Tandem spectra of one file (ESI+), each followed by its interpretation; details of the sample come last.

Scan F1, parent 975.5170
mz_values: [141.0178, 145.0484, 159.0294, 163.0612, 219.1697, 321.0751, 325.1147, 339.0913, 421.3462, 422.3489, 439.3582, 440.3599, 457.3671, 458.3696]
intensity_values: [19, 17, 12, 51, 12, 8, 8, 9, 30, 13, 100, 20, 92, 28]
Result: C48H79O20+; most likely C48H78O20 as [M+H]+. No structure assigned. Estimated probability 0.93. It comes off at 4.5 min.
Annotated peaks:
457.3671 C30H49O3+
439.3582 C30H47O2+
421.3462 C30H45O+
339.0913 C12H19O11+
321.0751 C19H13O5+
159.0294 C6H7O5+
141.0178 C6H5O4+

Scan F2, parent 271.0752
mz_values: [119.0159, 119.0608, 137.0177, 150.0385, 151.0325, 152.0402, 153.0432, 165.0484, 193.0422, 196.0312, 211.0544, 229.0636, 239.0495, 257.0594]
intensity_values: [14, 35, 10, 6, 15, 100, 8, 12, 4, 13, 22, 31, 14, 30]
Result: C11H15N2O4S+; most likely C11H14N2O4S as [M+H]+. No structure assigned. Estimated probability 0.98. It comes off at 3.5 min.
Annotated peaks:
257.0594 C10H13N2O4S+
239.0495 C10H11N2O3S+
229.0636 C9H13N2O3S+
211.0544 C9H11N2O2S+
193.0422 C9H9N2OS+
165.0484 C8H9N2S+
152.0402 C7H8N2S+•
151.0325 C7H7N2S+
137.0177 C6H5N2S+
119.0608 C7H7N2+
119.0159 C4H7O2S+
Ranked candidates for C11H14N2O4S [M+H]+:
COC(=O)c1cc(NC2CCS(=O)(=O)C2)ccn1, p=0.09
COC(=O)c1ccc(NC(CSC)C(=O)O)cn1 (in silico), p=0.03
not listed, p=0.88

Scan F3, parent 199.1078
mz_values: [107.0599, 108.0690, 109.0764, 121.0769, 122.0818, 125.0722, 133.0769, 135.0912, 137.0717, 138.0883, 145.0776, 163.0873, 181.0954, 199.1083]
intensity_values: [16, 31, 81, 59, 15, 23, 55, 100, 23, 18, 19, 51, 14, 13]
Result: C9H15N2O3+; most likely C9H14N2O3 as [M+H]+. No structure assigned. Likely class: Diazines. Estimated probability 0.99. It comes off at 0.5 min.
Annotated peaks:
199.1083 C9H15N2O3+ (precursor)
163.0873 C9H11N2O+
137.0717 C7H9N2O+
135.0912 C8H11N2+
133.0769 C8H9N2+
121.0769 C7H9N2+
109.0764 C6H9N2+
108.0690 C6H8N2+•
107.0599 C6H7N2+
Ranked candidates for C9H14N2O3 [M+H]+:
2-Methyl-3-(2',3',4'-trihydroxybutyl)pyrazine, Cc1nccnc1CC(O)C(O)CO, p=0.36
4-(6-methylpyrazin-2-yl)butane-1,2,3-triol, Cc1cncc(CC(O)C(O)CO)n1, p=0.17
not listed, p=0.47

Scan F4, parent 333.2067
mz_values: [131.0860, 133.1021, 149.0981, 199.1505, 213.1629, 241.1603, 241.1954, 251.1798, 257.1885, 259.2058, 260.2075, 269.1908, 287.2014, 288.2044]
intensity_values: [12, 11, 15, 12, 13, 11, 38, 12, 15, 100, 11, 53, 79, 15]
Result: C20H29O4+; most likely C20H28O4 as [M+H]+. No structure assigned. Estimated probability 0.89. It comes off at 4.6 min.
Annotated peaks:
287.2014 C19H27O2+
269.1908 C19H25O+
259.2058 C18H27O+
251.1798 C19H23+
241.1954 C18H25+
213.1629 C16H21+
133.1021 C10H13+
131.0860 C10H11+

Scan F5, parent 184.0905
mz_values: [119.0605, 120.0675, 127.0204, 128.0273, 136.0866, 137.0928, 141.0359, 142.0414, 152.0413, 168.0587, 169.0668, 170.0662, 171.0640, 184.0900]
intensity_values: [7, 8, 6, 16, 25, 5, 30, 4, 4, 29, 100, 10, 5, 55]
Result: C8H14N3S+; most likely C8H13N3S as [M+H]+. No structure assigned. Estimated probability 0.97. It comes off at 2.7 min.
Annotated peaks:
184.0900 C8H14N3S+ (precursor)
169.0668 C7H11N3S+•
168.0587 C7H10N3S+
141.0359 C5H7N3S+•
136.0866 C7H10N3+
128.0273 C4H6N3S+
119.0605 C7H7N2+
Ranked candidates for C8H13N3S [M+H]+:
CSc1cnc(N)nc1C(C)C (in silico), p=0.15
not listed, p=0.85

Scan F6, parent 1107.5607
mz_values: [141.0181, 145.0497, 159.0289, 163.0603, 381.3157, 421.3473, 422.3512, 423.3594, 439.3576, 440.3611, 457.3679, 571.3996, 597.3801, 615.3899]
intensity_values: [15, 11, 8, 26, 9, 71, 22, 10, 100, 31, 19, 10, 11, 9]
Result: [M+H]+ of C53H86O24; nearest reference CC1(C)CC2C3=CCC4C5(C)CCC(OC6OC(C(=O)O)C(O)C(O)C6OC6OC(CO)C(O)C(O)C6O)C(C)(CO)C5CCC4(C)C3(C)CCC2(C)C(OC2OCC(O)C(OC3OC(CO)C(O)C(O)C3O)C2O)C1O, or a close isomer. It comes off at 4.5 min.
Annotated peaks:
615.3899 C36H55O8+
457.3679 C30H49O3+
439.3576 C30H47O2+
421.3473 C30H45O+
381.3157 C27H41O+
163.0603 C6H11O5+
159.0289 C6H7O5+
145.0497 C6H9O4+
141.0181 C6H5O4+

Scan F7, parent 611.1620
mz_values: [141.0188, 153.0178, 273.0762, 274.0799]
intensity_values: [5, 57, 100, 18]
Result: Ion formula C27H31O16+; adduct and structure open. Estimated probability 0.99. It comes off at 3.6 min.
Annotated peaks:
273.0762 C15H13O5+
153.0178 C7H5O4+
141.0188 C6H5O4+

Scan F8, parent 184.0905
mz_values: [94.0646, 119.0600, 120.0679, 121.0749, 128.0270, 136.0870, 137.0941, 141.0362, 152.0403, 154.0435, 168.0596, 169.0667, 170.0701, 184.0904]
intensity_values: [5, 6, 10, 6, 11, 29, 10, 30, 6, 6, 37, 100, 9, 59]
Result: C8H14N3S+; most likely C8H13N3S as [M+H]+. No structure assigned. Estimated probability 0.97. It comes off at 2.7 min.
Annotated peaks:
184.0904 C8H14N3S+ (precursor)
169.0667 C7H11N3S+•
168.0596 C7H10N3S+
154.0435 C6H8N3S+
141.0362 C5H7N3S+•
136.0870 C7H10N3+
128.0270 C4H6N3S+
119.0600 C7H7N2+
94.0646 C6H8N+
Ranked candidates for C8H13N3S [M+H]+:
CSc1cnc(N)nc1C(C)C (in silico), p=0.15
not listed, p=0.85

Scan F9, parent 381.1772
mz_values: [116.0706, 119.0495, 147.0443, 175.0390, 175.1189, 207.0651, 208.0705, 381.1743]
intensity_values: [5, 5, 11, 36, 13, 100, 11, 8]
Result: C17H25N4O6+; most likely C17H24N4O6 as [M+H]+. No structure assigned. Estimated probability 1.00. It comes off at 2.9 min.
Annotated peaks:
381.1743 C17H25N4O6+ (precursor)
207.0651 C11H11O4+
175.1189 C6H15N4O2+
175.0390 C10H7O3+
147.0443 C9H7O2+
119.0495 C8H7O+
116.0706 C5H10NO2+
Ranked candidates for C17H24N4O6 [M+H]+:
COc1cc(C=CC(=O)NC(CCCNC(=N)N)C(=O)O)cc(OC)c1O (in silico), p=0.13
not listed, p=0.87

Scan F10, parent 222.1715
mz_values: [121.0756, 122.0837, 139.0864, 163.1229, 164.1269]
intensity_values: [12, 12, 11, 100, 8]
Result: C11H20N5+; most likely C11H19N5 as [M+H]+. No structure assigned. Estimated probability 0.99. It comes off at 1.9 min.
Annotated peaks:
163.1229 C10H15N2+
122.0837 C7H10N2+•
121.0756 C7H9N2+

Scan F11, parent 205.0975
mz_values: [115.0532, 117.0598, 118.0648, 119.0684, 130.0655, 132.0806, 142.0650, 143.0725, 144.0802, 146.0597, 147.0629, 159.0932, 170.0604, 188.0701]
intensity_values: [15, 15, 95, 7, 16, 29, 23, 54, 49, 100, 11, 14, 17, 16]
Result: [M+H]+ of Tryptophan (C11H12N2O2); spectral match. NC(Cc1c[nH]c2ccccc12)C(=O)O. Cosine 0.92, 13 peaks. It comes off at 0.7 min.
Annotated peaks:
188.0701 C11H10NO2+
170.0604 C11H8NO+
146.0597 C9H8NO+
144.0802 C10H10N+
143.0725 C10H9N+•
142.0650 C10H8N+
132.0806 C9H10N+ from *Cc1c[nH]c2ccccc12
130.0655 C9H8N+ indolylmethyl (quinolinium)
118.0648 C8H8N+ from *c1c[nH]c2ccccc12

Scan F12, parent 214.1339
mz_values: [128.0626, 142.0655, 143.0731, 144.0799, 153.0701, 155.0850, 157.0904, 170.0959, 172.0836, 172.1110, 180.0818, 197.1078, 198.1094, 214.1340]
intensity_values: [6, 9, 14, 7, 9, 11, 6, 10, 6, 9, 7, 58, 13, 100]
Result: C13H16N3+; most likely C13H15N3 as [M+H]+. No structure assigned. Estimated probability 0.97. It comes off at 4.1 min.
Annotated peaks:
214.1340 C13H16N3+ (precursor)
197.1078 C13H13N2+
170.0959 C12H12N+
155.0850 C12H11+
153.0701 C12H9+
144.0799 C10H10N+
143.0731 C10H9N+•
142.0655 C10H8N+
128.0626 C10H8+•

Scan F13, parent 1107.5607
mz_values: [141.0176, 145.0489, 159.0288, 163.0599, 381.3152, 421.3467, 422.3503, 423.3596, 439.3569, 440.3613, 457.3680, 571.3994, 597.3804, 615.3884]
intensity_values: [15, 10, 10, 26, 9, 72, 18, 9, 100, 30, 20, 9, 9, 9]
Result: Level 3: C53H86O24 | [M+H]+ | CC1(C)CC2C3=CCC4C5(C)CCC(OC6OC(C(=O)O)C(O)C(O)C6OC6OC(CO)C(O)C(O)C6O)C(C)(CO)C5CCC4(C)C3(C)CCC2(C)C(OC2OCC(O)C(OC3OC(CO)C(O)C(O)C3O)C2O)C1O or isomer. It comes off at 4.5 min.
Annotated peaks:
615.3884 C36H55O8+
457.3680 C30H49O3+
439.3569 C30H47O2+
421.3467 C30H45O+
381.3152 C27H41O+
163.0599 C6H11O5+
159.0288 C6H7O5+
145.0489 C6H9O4+
141.0176 C6H5O4+

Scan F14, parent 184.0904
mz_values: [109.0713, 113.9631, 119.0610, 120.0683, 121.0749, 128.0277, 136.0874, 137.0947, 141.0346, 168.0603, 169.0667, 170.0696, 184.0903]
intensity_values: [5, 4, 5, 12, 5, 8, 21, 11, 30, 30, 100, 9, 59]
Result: C8H14N3S+; most likely C8H13N3S as [M+H]+. No structure assigned. Estimated probability 0.97. It comes off at 2.4 min.
Annotated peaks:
184.0903 C8H14N3S+ (precursor)
169.0667 C7H11N3S+•
141.0346 C5H7N3S+•
137.0947 C7H11N3+•
136.0874 C7H10N3+
128.0277 C4H6N3S+
120.0683 C7H8N2+•
119.0610 C7H7N2+
Ranked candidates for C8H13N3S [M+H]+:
CSc1cnc(N)nc1C(C)C (in silico), p=0.15
not listed, p=0.85

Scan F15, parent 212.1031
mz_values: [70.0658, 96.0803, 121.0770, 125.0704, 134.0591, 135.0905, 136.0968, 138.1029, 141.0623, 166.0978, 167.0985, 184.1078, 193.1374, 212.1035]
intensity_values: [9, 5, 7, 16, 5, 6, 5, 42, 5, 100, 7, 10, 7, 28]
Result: C9H14N3O3+; most likely C9H13N3O3 as [M+H]+. No structure assigned. Estimated probability 0.92. It comes off at 0.4 min.
Annotated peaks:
212.1035 C9H14N3O3+ (precursor)
184.1078 C8H14N3O2+
166.0978 C8H12N3O+
138.1029 C7H12N3+
125.0704 C6H9N2O+
121.0770 C7H9N2+
96.0803 C6H10N+
70.0658 C4H8N+

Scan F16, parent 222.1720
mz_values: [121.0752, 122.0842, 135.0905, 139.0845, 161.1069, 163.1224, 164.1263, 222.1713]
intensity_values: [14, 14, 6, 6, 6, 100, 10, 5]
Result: C11H20N5+; most likely C11H19N5 as [M+H]+. No structure assigned. Estimated probability 0.99. It comes off at 1.6 min.
Annotated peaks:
222.1713 C11H20N5+ (precursor)
163.1224 C10H15N2+
161.1069 C10H13N2+
122.0842 C7H10N2+•
121.0752 C7H9N2+

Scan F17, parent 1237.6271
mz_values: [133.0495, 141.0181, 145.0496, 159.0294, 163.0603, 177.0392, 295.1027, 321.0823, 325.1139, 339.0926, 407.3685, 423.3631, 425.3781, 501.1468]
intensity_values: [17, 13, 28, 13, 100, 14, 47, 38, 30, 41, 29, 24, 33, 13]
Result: Ion formula C59H97O27+; adduct and structure open. Estimated probability 0.97. It comes off at 4.6 min.
Annotated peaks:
425.3781 C30H49O+
423.3631 C30H47O+
407.3685 C30H47+
339.0926 C12H19O11+
325.1139 C12H21O10+
321.0823 C12H17O10+
295.1027 C11H19O9+
177.0392 C6H9O6+
163.0603 C6H11O5+
159.0294 C6H7O5+
145.0496 C6H9O4+
141.0181 C6H5O4+
133.0495 C5H9O4+

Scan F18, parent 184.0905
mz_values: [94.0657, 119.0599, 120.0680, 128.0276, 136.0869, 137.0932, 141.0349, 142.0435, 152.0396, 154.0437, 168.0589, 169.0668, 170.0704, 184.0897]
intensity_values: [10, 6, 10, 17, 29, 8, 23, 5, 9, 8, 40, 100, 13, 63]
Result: C8H14N3S+; most likely C8H13N3S as [M+H]+. No structure assigned. Estimated probability 0.97. It comes off at 2.6 min.
Annotated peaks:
184.0897 C8H14N3S+ (precursor)
169.0668 C7H11N3S+•
168.0589 C7H10N3S+
154.0437 C6H8N3S+
142.0435 C5H8N3S+
141.0349 C5H7N3S+•
136.0869 C7H10N3+
128.0276 C4H6N3S+
119.0599 C7H7N2+
94.0657 C6H8N+
Ranked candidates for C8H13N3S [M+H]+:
CSc1cnc(N)nc1C(C)C (in silico), p=0.15
not listed, p=0.85

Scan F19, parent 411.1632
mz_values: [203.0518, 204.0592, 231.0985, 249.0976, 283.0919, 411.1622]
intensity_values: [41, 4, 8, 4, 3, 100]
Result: C18H28NaO9+; most likely C18H28O9 as [M+Na]+. No structure assigned. Estimated probability 0.96. It comes off at 2.8 min.
Annotated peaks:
411.1622 C18H28NaO9+ (precursor)
249.0976 C10H17O7+
231.0985 C12H16NaO3+
203.0518 C6H12NaO6+

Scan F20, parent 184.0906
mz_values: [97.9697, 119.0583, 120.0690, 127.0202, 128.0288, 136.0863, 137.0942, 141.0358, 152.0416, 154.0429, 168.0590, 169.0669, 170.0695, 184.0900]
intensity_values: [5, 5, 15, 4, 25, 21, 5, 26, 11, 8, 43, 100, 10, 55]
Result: C8H14N3S+; most likely C8H13N3S as [M+H]+. No structure assigned. Estimated probability 0.97. It comes off at 2.4 min.
Annotated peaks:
184.0900 C8H14N3S+ (precursor)
169.0669 C7H11N3S+•
168.0590 C7H10N3S+
154.0429 C6H8N3S+
141.0358 C5H7N3S+•
136.0863 C7H10N3+
120.0690 C7H8N2+•
Ranked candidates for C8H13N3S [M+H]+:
CSc1cnc(N)nc1C(C)C (in silico), p=0.15
not listed, p=0.85

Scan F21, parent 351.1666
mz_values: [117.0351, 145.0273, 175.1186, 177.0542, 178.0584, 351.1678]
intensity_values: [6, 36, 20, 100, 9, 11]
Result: C16H23N4O5+; most likely C16H22N4O5 as [M+H]+. No structure assigned. Estimated probability 0.99. It comes off at 2.4 min.
Annotated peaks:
351.1678 C16H23N4O5+ (precursor)
177.0542 C10H9O3+
175.1186 C6H15N4O2+
Ranked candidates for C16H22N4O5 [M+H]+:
COc1cc(C=CC(=O)NC(CCCNC(=N)N)C(=O)O)ccc1O (in silico), p=0.20
COc1ccc(C=CC(=O)NC(CCCN=C(N)N)C(=O)O)cc1O, p=0.06
not listed, p=0.74

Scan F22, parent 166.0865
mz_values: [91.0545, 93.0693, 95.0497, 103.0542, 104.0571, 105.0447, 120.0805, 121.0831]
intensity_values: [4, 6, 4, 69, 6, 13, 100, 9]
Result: [M+H]+, C9H11NO2, NC(Cc1ccccc1)C(=O)O, Phenylalanine [level 2]. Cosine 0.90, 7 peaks. It comes off at 0.5 min.
Annotated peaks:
120.0805 C8H10N+ phenylalanine immonium
103.0542 C8H7+
95.0497 C6H7O+
93.0693 C7H9+ from *Cc1ccccc1
91.0545 C7H7+ benzyl/tropylium

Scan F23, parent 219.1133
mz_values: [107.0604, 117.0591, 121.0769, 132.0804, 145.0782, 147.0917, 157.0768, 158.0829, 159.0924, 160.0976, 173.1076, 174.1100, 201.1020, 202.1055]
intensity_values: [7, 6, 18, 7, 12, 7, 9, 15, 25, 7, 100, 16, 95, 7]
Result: C12H15N2O2+; most likely C12H14N2O2 as [M+H]+. No structure assigned. Estimated probability 0.99. It comes off at 3.6 min.
Annotated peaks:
201.1020 C12H13N2O+
173.1076 C11H13N2+
159.0924 C10H11N2+
158.0829 C10H10N2+•
157.0768 C10H9N2+
147.0917 C9H11N2+
132.0804 C9H10N+
121.0769 C7H9N2+
107.0604 C6H7N2+
Ranked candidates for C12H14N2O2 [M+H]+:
[5-[(3,6-dimethylpyrazin-2-yl)methyl]furan-2-yl]methanol, Cc1cnc(C)c(Cc2ccc(CO)o2)n1, p=0.06
[5-[(3,5-dimethylpyrazin-2-yl)methyl]furan-2-yl]methanol, Cc1cnc(Cc2ccc(CO)o2)c(C)n1, p=0.05
not listed, p=0.89

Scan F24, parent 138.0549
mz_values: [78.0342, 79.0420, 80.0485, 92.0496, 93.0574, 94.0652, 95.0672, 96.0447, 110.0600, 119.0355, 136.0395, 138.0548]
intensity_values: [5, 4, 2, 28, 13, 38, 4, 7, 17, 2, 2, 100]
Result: Ion formula C7H8NO2+; adduct and structure open. Estimated probability 1.00. It comes off at 0.3 min.
Annotated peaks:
138.0548 C7H8NO2+ (precursor)
110.0600 C6H8NO+
96.0447 C5H6NO+
94.0652 C6H8N+
93.0574 C6H7N+•
92.0496 C6H6N+
79.0420 C5H5N+•
78.0342 C5H4N+

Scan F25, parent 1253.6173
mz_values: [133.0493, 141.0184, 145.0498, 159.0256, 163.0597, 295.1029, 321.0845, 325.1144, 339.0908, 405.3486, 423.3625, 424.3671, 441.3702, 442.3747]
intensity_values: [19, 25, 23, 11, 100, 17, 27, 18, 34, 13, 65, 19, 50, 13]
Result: Ion formula C59H97O28+; adduct and structure open. Estimated probability 1.00. It comes off at 4.4 min.
Annotated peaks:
423.3625 C30H47O+
295.1029 C11H19O9+
163.0597 C6H11O5+
145.0498 C6H9O4+
141.0184 C6H5O4+
133.0493 C5H9O4+

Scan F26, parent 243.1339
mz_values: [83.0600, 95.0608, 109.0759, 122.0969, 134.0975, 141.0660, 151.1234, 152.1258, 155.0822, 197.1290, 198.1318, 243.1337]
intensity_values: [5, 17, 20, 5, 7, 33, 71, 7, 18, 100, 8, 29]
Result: C11H19N2O4+; most likely C11H18N2O4 as [M+H]+. No structure assigned. Estimated probability 0.93. It comes off at 0.5 min.
Annotated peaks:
243.1337 C11H19N2O4+ (precursor)
197.1290 C10H17N2O2+
155.0822 C7H11N2O2+
151.1234 C9H15N2+
141.0660 C6H9N2O2+
134.0975 C9H12N+
122.0969 C8H12N+
109.0759 C6H9N2+
95.0608 C5H7N2+
83.0600 C4H7N2+

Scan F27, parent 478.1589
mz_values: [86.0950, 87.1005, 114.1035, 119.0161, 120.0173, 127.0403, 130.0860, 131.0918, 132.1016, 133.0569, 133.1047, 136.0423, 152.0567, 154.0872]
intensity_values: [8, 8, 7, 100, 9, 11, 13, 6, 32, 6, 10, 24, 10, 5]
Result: Not annotated. It comes off at 0.3 min.

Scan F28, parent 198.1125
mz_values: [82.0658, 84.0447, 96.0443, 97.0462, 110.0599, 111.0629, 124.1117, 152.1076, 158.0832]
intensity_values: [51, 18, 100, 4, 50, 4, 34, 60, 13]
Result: Ion formula C10H16NO3+; adduct and structure open. Estimated probability 1.00. It comes off at 3.9 min.
Annotated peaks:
152.1076 C9H14NO+
124.1117 C8H14N+
110.0599 C6H8NO+
96.0443 C5H6NO+
84.0447 C4H6NO+
82.0658 C5H8N+

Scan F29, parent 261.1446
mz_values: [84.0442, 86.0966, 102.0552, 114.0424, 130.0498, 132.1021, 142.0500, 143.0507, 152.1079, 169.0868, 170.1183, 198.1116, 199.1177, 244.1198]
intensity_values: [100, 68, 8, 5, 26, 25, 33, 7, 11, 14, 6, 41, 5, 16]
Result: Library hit: gamma-Glutamylleucine; C11H20N2O5; [M+H]+; CC(C)CC(NC(=O)CCC(N)C(=O)O)C(=O)O. Stereochemistry is not determined. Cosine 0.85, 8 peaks. It comes off at 1.0 min.
Annotated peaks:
198.1116 C10H16NO3+
170.1183 C9H16NO2+
152.1079 C9H14NO+
142.0500 C6H8NO3+
132.1021 C6H14NO2+
130.0498 C5H8NO3+
86.0966 C5H12N+
84.0442 C4H6NO+

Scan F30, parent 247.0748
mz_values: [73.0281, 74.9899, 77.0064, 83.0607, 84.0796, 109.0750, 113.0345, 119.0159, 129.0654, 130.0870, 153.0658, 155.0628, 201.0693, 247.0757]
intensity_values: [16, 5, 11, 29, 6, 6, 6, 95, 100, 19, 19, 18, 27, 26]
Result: C9H15N2O4S+; most likely C9H14N2O4S as [M+H]+. No structure assigned. Estimated probability 0.77. It comes off at 0.3 min.
Annotated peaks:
247.0757 C9H15N2O4S+ (precursor)
201.0693 C8H13N2O2S+
155.0628 C7H11N2S+
153.0658 C7H9N2O2+
130.0870 C6H12NO2+
129.0654 C5H9N2O2+
119.0159 C4H7O2S+
113.0345 C4H5N2O2+
83.0607 C4H7N2+
77.0064 C2H5OS+
74.9899 C2H3OS+
73.0281 C3H5O2+

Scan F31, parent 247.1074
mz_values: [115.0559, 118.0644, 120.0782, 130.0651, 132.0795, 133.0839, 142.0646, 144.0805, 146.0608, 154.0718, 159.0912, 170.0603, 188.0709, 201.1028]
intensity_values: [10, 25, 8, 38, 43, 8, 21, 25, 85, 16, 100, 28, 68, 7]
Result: Putatively N-Acetyltryptophan (C13H14N2O3, [M+H]+): CC(O)=NC(Cc1c[nH]c2ccccc12)C(=O)O. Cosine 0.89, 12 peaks. It comes off at 3.6 min.
Annotated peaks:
201.1028 C12H13N2O+
188.0709 C11H10NO2+ from *C(Cc1c[nH]c2ccccc12)C(=O)O
170.0603 C11H8NO+
159.0912 C10H11N2+ tryptophan immonium
146.0608 C9H8NO+
144.0805 C10H10N+
142.0646 C10H8N+
130.0651 C9H8N+ indolylmethyl (quinolinium)
118.0644 C8H8N+ from *c1c[nH]c2ccccc12

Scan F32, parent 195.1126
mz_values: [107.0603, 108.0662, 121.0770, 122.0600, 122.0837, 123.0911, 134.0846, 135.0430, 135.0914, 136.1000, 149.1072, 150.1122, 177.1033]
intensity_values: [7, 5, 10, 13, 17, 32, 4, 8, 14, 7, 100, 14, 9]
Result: C10H15N2O2+; most likely C10H14N2O2 as [M+H]+. No structure assigned. Estimated probability 0.95. It comes off at 3.2 min.
Annotated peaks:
149.1072 C9H13N2+
135.0914 C8H11N2+
123.0911 C7H11N2+
122.0837 C7H10N2+•
122.0600 C7H8NO+
121.0770 C7H9N2+
107.0603 C6H7N2+
Ranked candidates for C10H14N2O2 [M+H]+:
4-(5,6-dimethylpyrazin-2-yl)butanoic acid, Cc1ncc(CCCC(=O)O)nc1C, p=0.10
Cc1cnc(C)c(CCCC(=O)O)n1 (in silico), p=0.07
Cc1cnc(CCCC(=O)O)c(C)n1 (in silico), p=0.04
not listed, p=0.79

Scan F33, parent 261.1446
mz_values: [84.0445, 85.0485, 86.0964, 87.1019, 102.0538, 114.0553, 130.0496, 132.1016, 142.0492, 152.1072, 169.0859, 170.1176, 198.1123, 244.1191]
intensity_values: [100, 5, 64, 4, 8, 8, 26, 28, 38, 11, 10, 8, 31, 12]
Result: gamma-Glutamylleucine, CC(C)CC(NC(=O)CCC(N)C(=O)O)C(=O)O or a close isomer (C11H20N2O5, [M+H]+). Likely class: Carboxylic acids and derivatives. Estimated probability 0.91. It comes off at 1.0 min.
Annotated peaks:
198.1123 C10H16NO3+
170.1176 C9H16NO2+
169.0859 C9H13O3+
152.1072 C9H14NO+
142.0492 C6H8NO3+
132.1016 C6H14NO2+
130.0496 C5H8NO3+
114.0553 C5H8NO2+
86.0964 C5H12N+
84.0445 C4H6NO+
Ranked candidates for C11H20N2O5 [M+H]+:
gamma-Glutamylleucine, CC(C)CC(NC(=O)CCC(N)C(=O)O)C(=O)O, p=0.48
gamma-Glu-Ile, CCC(C)C(NC(=O)CCC(N)C(=O)O)C(=O)O, p=0.05
CC(C)CC(NC(CCC(N)=O)C(=O)O)C(=O)O, p=0.04
Glu-Leu, CC(C)CC(NC(=O)C(N)CCC(=O)O)C(=O)O, p=0.03
not listed, p=0.40

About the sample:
Source given for the study: food metagenome
Instrument: maXis
Study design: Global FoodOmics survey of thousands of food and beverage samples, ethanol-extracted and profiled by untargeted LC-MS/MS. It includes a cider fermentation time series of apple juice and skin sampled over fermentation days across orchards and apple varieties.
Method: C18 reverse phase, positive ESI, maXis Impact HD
Material: food
Extract: ethanol-water
Data set: GFOP - Food - Plate1-26;28
